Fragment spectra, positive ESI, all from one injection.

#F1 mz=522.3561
522.3552 [100] "precursor" | 184.0729 [22] "C5H15NO4P+" | 504.3446 [11] "C26H51NO6P+ (H2O lost)" | 104.1067 [4] "C5H14NO+" | 339.2889 [1] "C21H39O3+" | 124.9993 [1] "C2H6O4P+" | 520.6919 [1] | 86.0961 [1] | 445.2700 [1] | 258.1081 [1]
Best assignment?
[M+H]+ of LPC 18:1, C26H52NO7P (rule-based lipid annotation). Double-bond position and branching are not determined. RT 1.7 min.

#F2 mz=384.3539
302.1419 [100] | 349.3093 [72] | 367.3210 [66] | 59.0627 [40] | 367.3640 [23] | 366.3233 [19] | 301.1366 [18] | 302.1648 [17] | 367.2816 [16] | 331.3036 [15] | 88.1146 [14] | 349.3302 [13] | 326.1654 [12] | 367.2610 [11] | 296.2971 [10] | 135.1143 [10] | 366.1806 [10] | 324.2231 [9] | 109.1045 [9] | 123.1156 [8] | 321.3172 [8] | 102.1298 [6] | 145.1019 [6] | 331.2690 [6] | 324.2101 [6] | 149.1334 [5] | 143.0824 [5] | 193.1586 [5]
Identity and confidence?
Not annotated. RT 2.4 min.

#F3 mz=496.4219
496.4220 [100] "precursor" | 479.3953 [64] "C26H55O7+ (NH3 lost)" | 283.1741 [10] "C12H27O7+" | 133.0851 [5] | 89.0590 [4] | 285.2793 [3] | 177.1115 [2] | 184.0741 [2] | 435.3648 [2] | 436.2790 [2] | 461.3649 [1] | 455.3165 [1] | 461.4149 [1] | 329.3123 [1] | 221.1383 [1] | 479.4975 [1] | 265.1650 [1] | 478.3869 [1] | 329.2866 [1] | 373.3174 [1] | 71.0861 [1]
Identity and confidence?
The ion is C26H58NO7+. RT 2.6 min.

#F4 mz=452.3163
452.3128 [100] "precursor" | 280.3006 [20] "C19H38N+" | 434.3045 [10] "C22H45NO5P+ (H2O lost)" | 298.3095 [10] "C19H40NO+" | 239.1483 [7] | 417.3257 [4] | 435.3614 [3] | 378.2832 [3] | 149.0226 [2] "C8H5O3+" | 133.0854 [1] | 399.3226 [1] | 293.1695 [1] | 435.3886 [1] | 435.3139 [1] | 155.0126 [1] | 353.3161 [1] | 409.2827 [1] | 358.3718 [1] | 89.0605 [1] | 434.3612 [1] | 392.1748 [1] | 310.1710 [1] | 417.2410 [1] | 411.2250 [1]
Annotation?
Lipid LPE O-17:1 (C22H46NO6P, [M+H]+); chains and positions are not fixed. RT 2.4 min.

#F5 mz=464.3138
464.3141 [100] "precursor" | 292.2990 [23] "C20H38N+" | 310.3100 [15] "C20H40NO+" | 446.3048 [12] "C23H45NO5P+ (H2O lost)" | 303.2312 [7] "C20H31O2+" | 390.2768 [3] "C20H41NO4P+ (C3H6O2 lost)" | 447.3101 [3] | 321.2417 [1] "C20H33O3+" | 173.0199 [1] | 155.0076 [1] | 95.0862 [1]
Identity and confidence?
Lipid LPE O-18:2 (C23H46NO6P, [M+H]+); chains and positions are not fixed. RT 2.1 min.

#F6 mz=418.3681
383.3302 [100] "C27H43O+ (H2O + NH3 lost)" | 418.3678 [45] "precursor" | 365.3200 [23] "C27H41+ (2 H2O + NH3 lost)" | 401.3408 [19] "C27H45O2+ (NH3 lost)" | 355.3355 [8] "C26H43+ (CH5NO2 lost)" | 255.2097 [6] | 161.1308 [6] | 400.3422 [6] | 133.1016 [5] "C10H13+" | 271.2060 [5] | 175.1472 [5] "C13H19+" | 400.3592 [4] "C27H46NO+ (H2O lost)" | 135.1164 [4] "C10H15+" | 215.1779 [4] "C16H23+" | 147.1149 [4] | 201.1646 [4] | 273.2207 [3] | 301.2442 [3] | 159.1164 [3] | 149.1330 [3] | 187.1465 [3] | 121.0995 [3] | 127.1122 [3] | 213.1620 [3] | 257.2280 [3] | 145.1010 [3] | 199.1460 [3] | 95.0839 [3]
What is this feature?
The ion is C27H48NO2+. Likely class: Steroids and steroid derivatives. RT 2.6 min.

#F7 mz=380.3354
363.3112 [100] "C20H43O5+ (NH3 lost)" | 251.0464 [60] | 102.1279 [56] | 380.3383 [33] "precursor" | 195.1225 [13] "C8H19O5+" | 362.2953 [9] | 89.0598 [7] | 133.0842 [4] | 363.1965 [4] | 177.1135 [3] | 250.0879 [3] | 320.1994 [3] | 251.0894 [3] | 149.0231 [3] | 363.1758 [3] | 71.0880 [2] | 151.0975 [2] | 60.0828 [2] | 338.9744 [2] | 257.2441 [2] | 224.1516 [2] | 107.0703 [2] | 215.0289 [1] | 57.0720 [1] | 345.2754 [1] | 232.0765 [1] | 233.0777 [1] | 133.0940 [1]
What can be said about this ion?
The ion is C20H46NO5+. Likely class: Organooxygen compounds. RT 1.8 min.

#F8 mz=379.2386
250.0856 [100] "C16H12NO2+ (piece *OC(=O)C(C#N)=C(c1ccccc1)c1ccccc1)" | 232.0755 [88] | 379.2381 [32] "precursor" | 362.2112 [18] "C24H28NO2+ (NH3 lost)" | 204.0794 [13] "C15H10N+ (piece *C(C#N)=C(c1ccccc1)c1ccccc1)" | 361.2888 [11] | 101.1077 [5] "C5H13N2+" | 287.2343 [4] | 177.0706 [3] | 105.0322 [2] | 214.9533 [2] | 269.2255 [2] | 319.0061 [2] | 258.9607 [2] | 319.1955 [2] | 235.1534 [2] | 296.1703 [2] | 361.2668 [2] | 157.1011 [2] | 157.0279 [2] | 183.1166 [2] | 203.0737 [1] | 245.2209 [1] | 227.1407 [1] | 133.0993 [1] | 209.1326 [1] | 57.0753 [1] | 182.0926 [1]
Best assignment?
[M+NH4]+ of C24H27NO2: Octocrylene, CCCCC(CC)COC(=O)C(C#N)=C(c1ccccc1)c1ccccc1. RT 2.0 min.
Possible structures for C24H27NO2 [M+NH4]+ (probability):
- Octocrylene, CCCCC(CC)COC(=O)C(C#N)=C(c1ccccc1)c1ccccc1: 92%
- other: 8%

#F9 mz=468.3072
468.3081 [100] "precursor" | 327.2897 [51] "C20H39O3+" | 283.1748 [26] | 450.2974 [24] "C22H45NO6P+ (H2O lost)" | 451.3636 [9] | 407.2564 [5] "C20H40O6P+ (C2H7NO lost)" | 133.0866 [5] "C6H13O3+" | 296.2961 [5] "C19H38NO+" | 89.0608 [3] | 177.1109 [3] "C8H17O4+" | 415.3271 [2] | 433.3344 [2] | 88.1133 [1] | 397.3168 [1] | 62.0628 [1] | 433.3523 [1] | 216.0593 [1] | 198.0549 [1] | 342.2225 [1] | 195.1223 [1] | 408.2995 [1] | 408.2212 [1] | 155.0063 [1] | 59.0619 [1] | 253.2530 [1] | 271.2622 [1]
Identity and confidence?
Lipid: LPE 17:0 (C22H46NO7P, [M+H]+). RT 2.0 min.

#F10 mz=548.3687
548.3694 [100] "precursor" | 489.2334 [41] | 184.0717 [20] "C5H15NO4P+" | 104.1064 [12] "C5H14NO+" | 530.3583 [10] "C28H53NO6P+ (H2O lost)" | 492.2718 [4] | 86.0959 [3] "C5H12N+" | 162.9531 [3] | 449.3586 [3] | 308.0916 [3] | 492.3047 [2] "C24H47NO7P+ (C4H8 lost)" | 546.5798 [2] | 531.2744 [2]
Which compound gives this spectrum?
Lipid: LPC 20:2 (C28H54NO7P, [M+H]+). RT 1.9 min.

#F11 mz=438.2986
438.2973 [100] "precursor" | 266.2837 [31] "C18H36N+" | 284.2944 [17] "C18H38NO+" | 420.2872 [16] "C21H43NO5P+ (H2O lost)" | 364.2624 [4] "C18H39NO4P+ (C3H6O2 lost)" | 421.3482 [2] | 239.1484 [1] | 155.0083 [1] | 395.2513 [1]
What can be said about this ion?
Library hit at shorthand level: LPE O-16:1 | C21H44NO6P | [M+H]+. Belongs to ether lysophosphatidylethanolamine. RT 1.9 min.

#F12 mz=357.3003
357.2966 [100] "precursor" | 339.2889 [85] "C21H39O3+ (H2O lost)" | 265.2503 [60] "C18H33O+ (C3H8O3 lost)" | 247.2378 [31] | 339.3433 [15] | 135.1147 [12] | 341.0930 [12] | 283.2606 [10] | 95.0860 [10] "C7H11+" | 121.0994 [8] | 149.1323 [8] "C11H17+" | 340.2963 [6] | 83.0863 [6] "C6H11+" | 340.3258 [6] | 69.0708 [6] "C5H9+" | 111.1169 [6] "C8H15+" | 59.0632 [6] | 109.1016 [5] "C8H13+" | 163.1508 [5] | 256.9607 [5] | 88.1121 [5] | 340.1889 [4] | 316.1875 [4] | 81.0707 [4] "C6H9+" | 123.1192 [4] | 165.1605 [4] | 67.0545 [4] "C5H7+" | 93.0678 [3]
What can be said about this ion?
Lipid MG 18:1 (C21H40O4, [M+H]+); chains and positions are not fixed. RT 2.7 min.

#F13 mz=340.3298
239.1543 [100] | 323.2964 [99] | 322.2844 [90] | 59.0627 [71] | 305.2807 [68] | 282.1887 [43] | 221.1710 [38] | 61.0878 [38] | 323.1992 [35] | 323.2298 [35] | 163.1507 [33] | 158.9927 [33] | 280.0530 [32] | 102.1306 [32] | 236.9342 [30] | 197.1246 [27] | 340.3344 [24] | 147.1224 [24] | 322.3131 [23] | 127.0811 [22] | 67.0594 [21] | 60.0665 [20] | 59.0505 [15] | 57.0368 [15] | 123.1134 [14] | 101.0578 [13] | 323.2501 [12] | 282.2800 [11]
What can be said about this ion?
Unassigned. RT 2.7 min.

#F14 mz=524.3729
524.3695 [100] "precursor" | 184.0730 [31] "C5H15NO4P+" | 506.3604 [18] "C26H53NO6P+ (H2O lost)" | 104.1074 [8] "C5H14NO+" | 341.3051 [2] "C21H41O3+" | 124.9999 [2] "C2H6O4P+" | 522.7016 [1] | 86.0968 [1] | 447.2879 [1] | 258.1103 [1] | 166.0623 [1]
What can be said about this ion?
Level 3: LPC 18:0 | C26H54NO7P | [M+H]+. RT 2.3 min.

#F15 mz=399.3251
399.3219 [100] "precursor" | 381.3130 [30] "C27H41O+ (H2O lost)" | 299.1611 [4] | 363.3016 [3] "C27H39+ (2 H2O lost)" | 291.2768 [3] | 175.1112 [3] "C12H15O+" | 338.9675 [3] | 199.0735 [2] | 353.3229 [2] | 175.0141 [2] | 149.1307 [2] | 364.3320 [1] | 269.1894 [1] "C19H25O+" | 147.1145 [1] | 59.0639 [1] | 354.3388 [1] | 251.1787 [1] | 157.1006 [1] | 280.2651 [1] | 109.1015 [1] | 364.3059 [1] | 197.1331 [1] | 145.1004 [1] | 382.3340 [1] | 245.2224 [1] | 173.1325 [1] | 173.0945 [1] | 185.1319 [1]
Annotation?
The ion is C27H43O2+. Likely class: Steroids and steroid derivatives. RT 2.8 min.
Possible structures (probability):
- Calcitriol, C=C1C(=CC=C2CCCC3(C)C2CCC3C(C)CCCC(C)(C)O)CC(O)CC1O as [M+H-H2O]+: 30%
- Secalciferol, C=C1CCC(O)CC1=CC=C1CCCC2(C)C1CCC2C(C)CCC(O)C(C)(C)O as [M+H-H2O]+: 11%
- C=C1C(=CC=C2CCCC3(C)C(CC=CC(C)C(C)C)CCC23)CC(O)CC1O as [M+H]+: 9%
- C=C1C(=CC=C2C=CCC3(C)C2CCC3C(C)CCCC(C)(C)O)CCCC1O as [M+H]+: 6%
- other: 44%

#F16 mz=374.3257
339.2884 [100] "C21H39O3+ (H2O + NH3 lost)" | 357.2999 [95] "C21H41O4+ (NH3 lost)" | 265.2522 [54] "C18H33O+" | 247.2428 [23] "C18H31+" | 374.3227 [16] "precursor" | 283.2593 [8] | 121.1015 [8] "C9H13+" | 135.1163 [6] "C10H15+" | 149.1316 [5] "C11H17+" | 81.0699 [4] | 107.0857 [3] | 163.1467 [3] | 83.0861 [3] | 95.0857 [3] | 123.1144 [3] | 109.1010 [2] | 69.0721 [2] | 111.1159 [2] | 205.1964 [2] | 67.0555 [2] | 93.0706 [2] | 191.1832 [2] | 165.1628 [2] | 125.0946 [2] | 151.1454 [1] | 85.1003 [1] | 177.1637 [1] | 137.1272 [1]
Best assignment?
Lipid MG 18:1 (C21H40O4, [M+NH4]+); chains and positions are not fixed. RT 2.8 min.

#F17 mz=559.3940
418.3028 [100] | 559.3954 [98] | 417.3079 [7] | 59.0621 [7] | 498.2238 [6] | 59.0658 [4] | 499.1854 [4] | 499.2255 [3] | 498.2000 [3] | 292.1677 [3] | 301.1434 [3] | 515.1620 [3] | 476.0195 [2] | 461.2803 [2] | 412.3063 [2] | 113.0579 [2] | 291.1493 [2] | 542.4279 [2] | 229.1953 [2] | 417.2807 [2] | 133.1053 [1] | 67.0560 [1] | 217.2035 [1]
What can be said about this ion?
The ion is C29H55N2O8+. This ion alone may not settle the call. RT 1.9 min.

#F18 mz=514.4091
514.4091 [100] "precursor" | 497.3828 [22] "C29H53O6+ (NH3 lost)" | 171.0284 [12] "C7H7O5+" | 479.3690 [11] "C29H51O5+ (H2O + NH3 lost)" | 227.0907 [7] "C11H15O5+" | 435.3828 [7] "C28H51O3+ (CH5NO3 lost)" | 441.3139 [6] | 125.0219 [6] | 497.4043 [6] | 247.1343 [6] | 113.0622 [4] | 479.4068 [4] | 441.2487 [4] | 454.2183 [3] | 505.8693 [3] | 321.2183 [3] | 199.0949 [2] "C10H15O4+" | 212.2366 [2] "C14H30N+" | 291.1526 [2] | 181.0811 [2] | 451.3731 [2] | 177.1143 [2] | 441.3362 [2] | 115.0435 [2] | 143.0345 [2] "C6H7O4+" | 461.3595 [2] "C29H49O4+ (2 H2O + NH3 lost)" | 209.0793 [2] "C11H13O4+" | 327.2050 [2]
Which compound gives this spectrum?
The ion is C29H56NO6+. RT 2.8 min.

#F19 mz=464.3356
303.2307 [100] "C20H31O2+" | 321.2432 [30] "C20H33O3+" | 320.2585 [7] "C20H34NO2+" | 292.2972 [6] | 447.3388 [5] | 429.3057 [4] | 447.3087 [4] "C27H43O5+ (NH3 lost)" | 446.3170 [4] | 95.0870 [4] | 207.2110 [3] | 171.1372 [3] | 285.2233 [3] | 191.1065 [3] | 343.0161 [2] | 429.2766 [2] | 310.3173 [2] | 404.2099 [2] | 221.1543 [2] | 310.3015 [2] | 411.2837 [2] | 137.1385 [1] | 219.1401 [1] | 88.1116 [1] | 145.1000 [1] | 404.2312 [1] | 187.1453 [1]
What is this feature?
The ion is C27H46NO5+. RT 2.4 min.
Possible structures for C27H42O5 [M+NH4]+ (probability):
- CC(C)CCCC(C)C1CCC2C(=CC(=O)OC3(C)CCC(O)CC3=O)C(=O)CCC21C: 18%
- other: 82%

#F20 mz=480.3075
339.2899 [100] "C21H39O3+" | 462.3011 [34] | 308.2935 [9] "C20H38NO+" | 184.0724 [6] "C5H15NO4P+" | 419.2567 [6] "C21H40O6P+ (C2H7NO lost)" | 240.0994 [5] "C8H19NO5P+" | 104.1067 [4] | 124.9987 [3] | 463.3885 [3] | 265.2524 [2] | 181.0247 [2] | 216.0623 [2] | 166.0602 [2] | 445.4021 [2] | 155.0082 [2] | 478.7869 [2] | 439.3101 [2] | 439.3332 [1] | 62.0627 [1]
What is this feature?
The ion is C23H47NO7P+. Likely class: Glycerophospholipids. RT 1.8 min.

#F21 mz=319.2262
319.2270 [100] "precursor" | 301.2170 [91] "C20H29O2+ (H2O lost)" | 149.1321 [23] "C11H17+" | 302.2164 [12] | 301.2456 [12] | 233.1550 [11] | 121.1010 [11] "C9H13+" | 270.2086 [9] | 302.2412 [8] | 135.1184 [8] | 109.0969 [7] | 205.1952 [7] "C15H25+" | 257.2634 [6] | 183.1142 [6] | 107.0837 [6] | 217.1309 [6] | 95.0858 [6] "C7H11+" | 59.0644 [5] | 119.0896 [5] | 199.1463 [4] | 173.1281 [4] | 123.1155 [4] "C9H15+" | 143.0834 [4] | 302.1721 [3] | 133.1041 [3] | 214.9593 [3] | 69.0735 [3] | 215.1428 [3]
What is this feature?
The ion is C20H31O3+. RT 1.8 min.

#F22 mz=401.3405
401.3397 [100] "precursor" | 383.3305 [44] "C27H43O+ (H2O lost)" | 384.3189 [8] | 312.2993 [7] | 365.3218 [7] "C27H41+ (2 H2O lost)" | 88.1118 [5] | 255.2104 [5] "C19H27+" | 334.2796 [5] | 271.2076 [5] | 352.2896 [4] | 273.2278 [4] | 59.0627 [4] | 159.1168 [4] "C12H15+" | 341.1053 [3] | 89.1154 [3] | 253.1909 [3] | 119.0840 [3] | 384.3419 [3] | 231.1707 [3] | 201.1602 [3] | 306.2813 [2] | 366.3594 [2] | 366.3074 [2] | 173.1287 [2] | 341.0851 [2] | 133.0993 [2] | 311.2981 [2] | 281.2108 [2]
What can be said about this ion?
The ion is C27H45O2+. RT 2.6 min.
Possible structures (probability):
- alfacalcidol, C=C1C(=CC=C2CCCC3(C)C2CCC3C(C)CCCC(C)C)CC(O)CC1O as [M+H]+: 27%
- cholesta-5,7-dien-3beta,25-diol, CC(CCCC(C)(C)O)C1CCC2C3=CC=C4CC(O)CCC4(C)C3CCC21C as [M+H]+: 9%
- 20,22-dihydroxycholesterol, CC(C)CCC(O)C(C)(O)C1CCC2C3CC=C4CC(O)CCC4(C)C3CCC21C as [M+H-H2O]+: 7%
- 3beta-hydroxy-5-cholesten-26-al, CC(C=O)CCCC(C)C1CCC2C3CC=C4CC(O)CCC4(C)C3CCC12C as [M+H]+: 7%
- CC(C)CCCC(C)C1CCC2C3=CCC4CC(O)CCC4(C)C34OC4CC21C as [M+H]+: 4%
- other: 46%

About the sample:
Organism or sample type: Mus musculus
This injection: material: macrophages; genotype: RAGE knockout; method: QTOF positive mode; treatment: BSA (control)
Dataset: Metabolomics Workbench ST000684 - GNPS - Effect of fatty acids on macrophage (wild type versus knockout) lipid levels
